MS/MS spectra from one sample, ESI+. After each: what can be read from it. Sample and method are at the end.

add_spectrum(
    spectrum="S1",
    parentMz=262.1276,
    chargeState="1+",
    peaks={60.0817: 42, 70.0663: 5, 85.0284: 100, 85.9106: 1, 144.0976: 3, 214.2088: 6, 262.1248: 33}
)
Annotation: CAR 4:1;O2, C11H19NO6, [M+H]+; acylcarnitine by its class-specific fragments. The places of the oxygens and of any double bond are not determined. Eluted at 10.4 min.
Peak assignments: 85.0284 C4H5O2+

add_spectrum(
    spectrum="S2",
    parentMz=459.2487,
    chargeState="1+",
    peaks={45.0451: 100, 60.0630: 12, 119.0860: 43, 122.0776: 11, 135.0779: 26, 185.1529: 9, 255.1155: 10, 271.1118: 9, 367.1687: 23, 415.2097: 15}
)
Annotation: Not annotated. Eluted at 10.4 min.

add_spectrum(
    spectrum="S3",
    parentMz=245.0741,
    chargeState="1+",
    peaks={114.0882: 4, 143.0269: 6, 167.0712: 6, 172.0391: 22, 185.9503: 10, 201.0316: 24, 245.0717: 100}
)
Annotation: No confident match or formula. Eluted at 10.5 min.

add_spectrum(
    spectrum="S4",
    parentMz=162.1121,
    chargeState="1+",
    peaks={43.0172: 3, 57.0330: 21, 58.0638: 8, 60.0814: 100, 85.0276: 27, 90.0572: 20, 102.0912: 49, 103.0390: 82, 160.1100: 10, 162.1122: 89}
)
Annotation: Ion formula C7H16NO3+; adduct and structure open. Class: Organonitrogen compounds. Eluted at 10.5 min.
Peak assignments: 57.0330 C3H5O+ | 60.0814 C3H10N+ | 85.0276 C4H5O2+ loss of C3H11NO | 102.0912 C5H12NO+ loss of C2H4O2 | 103.0390 C4H7O3+ loss of C3H9N

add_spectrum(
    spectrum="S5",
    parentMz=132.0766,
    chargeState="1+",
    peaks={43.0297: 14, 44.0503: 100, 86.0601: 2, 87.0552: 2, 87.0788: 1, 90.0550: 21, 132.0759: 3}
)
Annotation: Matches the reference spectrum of Creatine. Formula C4H9N3O2, ion [M+H]+, structure CN(CC(=O)O)C(=N)N. Eluted at 10.6 min.
Peak assignments: 44.0503 C2H6N+ loss of C2H4N2O2 | 87.0552 C3H7N2O+ loss of CH3NO | 90.0550 C3H8NO2+ loss of CH2N2 | 132.0759 precursor

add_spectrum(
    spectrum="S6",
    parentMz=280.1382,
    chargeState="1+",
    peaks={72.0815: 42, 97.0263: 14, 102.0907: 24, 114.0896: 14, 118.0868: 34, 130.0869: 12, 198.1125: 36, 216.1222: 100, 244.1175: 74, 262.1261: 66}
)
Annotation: C11H22NO7+; most likely C11H21NO7 as [M+H]+. No structure assigned. Class: Carboxylic acids and derivatives. Eluted at 10.6 min.
Candidates for C11H21NO7 [M+H]+, with the chance of each: CC(C)C(NCC(=O)C(O)C(O)C(O)CO)C(=O)O 0.22 | N-(1-Deoxy-1-fructosyl)valine, CC(C)C(NCC1(O)OC(CO)C(O)C1O)C(=O)O 0.20 | N-(1-deoxy-fructopyranos-1-yl)-valine betaine, CC(C)C(NCC1(O)OCC(O)C(O)C1O)C(=O)O 0.19 | CC(C)C(NC(C=O)C(O)C(O)C(O)CO)C(=O)O 0.08 | other 0.31
Peak assignments: 72.0815 C4H10N+ | 102.0907 C5H12NO+ | 118.0868 C5H12NO2+ | 130.0869 C6H12NO2+ | 198.1125 C10H16NO3+ loss of CH6O4 | 216.1222 C10H18NO4+ loss of CH2O2 + H2O | 244.1175 C11H18NO5+ loss of 2 H2O

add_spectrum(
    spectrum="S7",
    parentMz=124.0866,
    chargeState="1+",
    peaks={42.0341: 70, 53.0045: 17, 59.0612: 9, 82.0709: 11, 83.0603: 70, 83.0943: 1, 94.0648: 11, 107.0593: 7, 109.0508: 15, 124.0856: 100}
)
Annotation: Ion formula C6H10N3+; adduct and structure open. Eluted at 10.8 min.
Peak assignments: 42.0341 C2H4N+ loss of C4H6N2 | 59.0612 C2H7N2+ loss of C4H3N | 83.0603 C4H7N2+ loss of C2H3N | 107.0593 C6H7N2+ loss of NH3 | 124.0856 precursor

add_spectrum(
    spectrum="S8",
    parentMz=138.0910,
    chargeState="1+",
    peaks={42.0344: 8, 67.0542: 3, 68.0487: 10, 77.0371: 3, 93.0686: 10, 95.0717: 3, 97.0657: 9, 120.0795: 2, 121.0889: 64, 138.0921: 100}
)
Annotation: C8H12NO+; most likely C8H11NO as [M+H]+. No structure assigned. Eluted at 10.8 min.
Candidates, with the chance of each: CC1=CCC(C=NO)=CC1 as [M+H]+ 0.10 | 1-hydroxy-2,3,6-trimethylpyridin-1-ium, Cc1ccc(C)[n+](O)c1C as [M]+ 0.03 | other 0.87
Peak assignments: 42.0344 C2H4N+ loss of C6H8O | 68.0487 C4H6N+ loss of C4H6O | 121.0889 C8H11N+• | 138.0921 precursor

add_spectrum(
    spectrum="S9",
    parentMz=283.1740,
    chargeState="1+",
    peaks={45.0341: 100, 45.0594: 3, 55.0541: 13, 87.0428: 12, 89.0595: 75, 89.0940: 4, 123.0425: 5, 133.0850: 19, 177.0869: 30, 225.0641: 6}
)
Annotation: [M+H]+ of C12H26O7: Hexaethylene glycol, OCCOCCOCCOCCOCCOCCO, or an isomer much like it. Class: Organooxygen compounds. Eluted at 10.8 min.
Candidates for C12H26O7 [M+H]+, with the chance of each: Hexaethylene glycol, OCCOCCOCCOCCOCCOCCO 0.47 | other 0.53
Peak assignments: 45.0341 C2H5O+ | 55.0541 C4H7+ | 89.0595 C4H9O2+ | 133.0850 C6H13O3+

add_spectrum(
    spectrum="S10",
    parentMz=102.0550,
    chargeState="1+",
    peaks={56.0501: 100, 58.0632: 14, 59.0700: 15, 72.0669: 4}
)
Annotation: C4H8NO2+; most likely C4H7NO2 as [M+H]+. No structure assigned. Eluted at 11.0 min.
Candidates, with the chance of each: Homoserine lactone, NC1CCOC1=O as [M+H]+ 0.11 | 2-(aziridin-2-yl)acetic acid, O=C(O)CC1CN1 as [M+H]+ 0.03 | threonine, CC(O)C(N)C(=O)O as [M+H-H2O]+ 0.03 | other 0.83
Peak assignments: 56.0501 C3H6N+ loss of CH2O2

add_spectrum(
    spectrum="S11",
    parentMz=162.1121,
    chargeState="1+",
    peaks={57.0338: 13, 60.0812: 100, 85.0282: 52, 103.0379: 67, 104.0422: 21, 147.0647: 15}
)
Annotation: Ion formula C7H16NO3+; adduct and structure open. Class: Organonitrogen compounds. Eluted at 11.1 min.
Peak assignments: 57.0338 C3H5O+ | 60.0812 C3H10N+ | 85.0282 C4H5O2+ loss of C3H11NO | 103.0379 C4H7O3+ loss of C3H9N

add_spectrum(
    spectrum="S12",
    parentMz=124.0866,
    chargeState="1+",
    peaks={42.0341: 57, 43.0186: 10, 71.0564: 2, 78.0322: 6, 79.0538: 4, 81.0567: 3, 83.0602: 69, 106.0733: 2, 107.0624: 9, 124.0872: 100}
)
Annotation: Ion formula C6H10N3+; adduct and structure open. Eluted at 11.3 min.
Peak assignments: 42.0341 C2H4N+ loss of C4H6N2 | 83.0602 C4H7N2+ loss of C2H3N | 124.0872 precursor

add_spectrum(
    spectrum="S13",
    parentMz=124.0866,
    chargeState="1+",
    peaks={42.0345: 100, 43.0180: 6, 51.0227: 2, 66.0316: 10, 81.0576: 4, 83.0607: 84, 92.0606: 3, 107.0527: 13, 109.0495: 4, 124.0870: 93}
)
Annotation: Ion formula C6H10N3+; adduct and structure open. Eluted at 11.3 min.
Peak assignments: 42.0345 C2H4N+ loss of C4H6N2 | 83.0607 C4H7N2+ loss of C2H3N | 124.0870 precursor

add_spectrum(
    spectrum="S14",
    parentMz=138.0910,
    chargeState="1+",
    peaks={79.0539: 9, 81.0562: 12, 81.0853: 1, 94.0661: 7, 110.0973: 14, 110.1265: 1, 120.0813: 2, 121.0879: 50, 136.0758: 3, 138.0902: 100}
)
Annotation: Ion formula C8H12NO+; adduct and structure open. Eluted at 11.3 min.
Candidates, with the chance of each: 1-hydroxy-2,3,4-trimethylpyridin-1-ium, Cc1cc[n+](O)c(C)c1C as [M]+ 0.14 | 1-hydroxy-2,3,6-trimethylpyridin-1-ium, Cc1ccc(C)[n+](O)c1C as [M]+ 0.11 | 1-hydroxy-2,4,6-trimethylpyridin-1-ium, Cc1cc(C)[n+](O)c(C)c1 as [M]+ 0.10 | 1-hydroxy-3,4,5-trimethylpyridin-1-ium, Cc1c[n+](O)cc(C)c1C as [M]+ 0.09 | 2,4,5-trimethyl-1-oxidopyridin-1-ium, Cc1cc(C)[n+]([O-])cc1C as [M+H]+ 0.04 | other 0.52
Peak assignments: 79.0539 C6H7+ loss of C2H5NO | 120.0813 C8H10N+ loss of H2O | 121.0879 C8H11N+• | 138.0902 precursor

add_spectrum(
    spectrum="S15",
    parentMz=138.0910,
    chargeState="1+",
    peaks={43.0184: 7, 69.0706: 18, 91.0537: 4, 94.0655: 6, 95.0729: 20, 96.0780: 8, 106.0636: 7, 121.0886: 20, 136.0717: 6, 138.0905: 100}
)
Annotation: Ion formula C8H12NO+; adduct and structure open. Eluted at 11.4 min.
Candidates, with the chance of each: 2,4,6-Trimethylpyridine 1-oxide, Cc1cc(C)[n+]([O-])c(C)c1 as [M+H]+ 0.09 | 1-hydroxy-3,4,5-trimethylpyridin-1-ium, Cc1c[n+](O)cc(C)c1C as [M]+ 0.07 | 1-hydroxy-2,3,6-trimethylpyridin-1-ium, Cc1ccc(C)[n+](O)c1C as [M]+ 0.06 | other 0.78
Peak assignments: 43.0184 C2H3O+ loss of C6H9N | 69.0706 C5H9+ loss of C3H3NO | 91.0537 C7H7+ loss of CH5NO | 94.0655 C6H8N+ loss of C2H4O | 121.0886 C8H11N+• | 138.0905 precursor

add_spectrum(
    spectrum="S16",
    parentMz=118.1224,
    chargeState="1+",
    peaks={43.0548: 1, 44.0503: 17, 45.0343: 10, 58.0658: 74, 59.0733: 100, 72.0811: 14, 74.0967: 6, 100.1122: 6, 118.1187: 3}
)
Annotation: Ion formula C6H16NO+; adduct and structure open. Eluted at 11.5 min.
Peak assignments: 44.0503 C2H6N+ loss of C4H10O | 45.0343 C2H5O+ loss of C4H11N | 58.0658 C3H8N+ loss of C3H8O | 72.0811 C4H10N+ loss of C2H6O | 74.0967 C4H12N+ loss of C2H4O | 100.1122 C6H14N+ loss of H2O

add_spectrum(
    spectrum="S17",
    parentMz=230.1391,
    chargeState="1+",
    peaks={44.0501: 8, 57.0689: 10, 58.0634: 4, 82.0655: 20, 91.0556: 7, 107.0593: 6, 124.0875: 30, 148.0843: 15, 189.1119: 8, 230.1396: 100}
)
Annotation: Ion formula C12H16N5+; adduct and structure open. Class: Diazines. Eluted at 11.5 min.
Peak assignments: 44.0501 C2H6N+ | 57.0689 C4H9+ | 82.0655 C5H8N+ | 107.0593 C6H7N2+ | 124.0875 C6H10N3+ | 230.1396 precursor

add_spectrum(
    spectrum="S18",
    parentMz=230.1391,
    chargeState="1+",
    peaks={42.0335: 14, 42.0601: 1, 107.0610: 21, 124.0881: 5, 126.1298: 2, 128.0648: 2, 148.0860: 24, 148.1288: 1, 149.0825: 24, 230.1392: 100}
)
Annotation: Ion formula C12H16N5+; adduct and structure open. Class: Diazines. Eluted at 11.5 min.
Peak assignments: 42.0335 C2H4N+ | 107.0610 C6H7N2+ | 148.0860 C8H10N3+ loss of C4H6N2 | 149.0825 C7H9N4+ loss of C5H7N | 230.1392 precursor

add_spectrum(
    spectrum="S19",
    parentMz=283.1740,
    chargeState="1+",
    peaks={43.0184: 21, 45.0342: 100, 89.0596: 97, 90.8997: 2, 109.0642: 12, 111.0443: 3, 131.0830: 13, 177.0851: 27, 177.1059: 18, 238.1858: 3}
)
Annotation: [M+H]+ of C12H26O7: Hexaethylene glycol, OCCOCCOCCOCCOCCOCCO, or an isomer much like it. Eluted at 11.7 min.
Candidates for C12H26O7 [M+H]+, with the chance of each: Hexaethylene glycol, OCCOCCOCCOCCOCCOCCO 0.46 | other 0.54
Peak assignments: 43.0184 C2H3O+ | 45.0342 C2H5O+ | 89.0596 C4H9O2+ | 109.0642 C7H9O+

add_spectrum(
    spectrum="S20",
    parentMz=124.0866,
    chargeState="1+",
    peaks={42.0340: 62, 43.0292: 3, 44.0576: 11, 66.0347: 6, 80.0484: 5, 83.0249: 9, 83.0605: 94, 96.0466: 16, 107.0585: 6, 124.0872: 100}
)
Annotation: Ion formula C6H10N3+; adduct and structure open. Eluted at 11.8 min.
Peak assignments: 42.0340 C2H4N+ loss of C4H6N2 | 66.0347 C4H4N+ loss of C2H6N2 | 80.0484 C5H6N+ loss of CH4N2 | 83.0605 C4H7N2+ loss of C2H3N | 124.0872 precursor

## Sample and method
Species: Homo sapiens
Instrument: 6545 Q-TOF LC/MS
Study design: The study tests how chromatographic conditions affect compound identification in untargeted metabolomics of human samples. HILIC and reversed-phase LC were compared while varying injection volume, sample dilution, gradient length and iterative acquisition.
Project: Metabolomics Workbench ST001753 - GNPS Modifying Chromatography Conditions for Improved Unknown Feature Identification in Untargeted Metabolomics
Keywords: GNPS
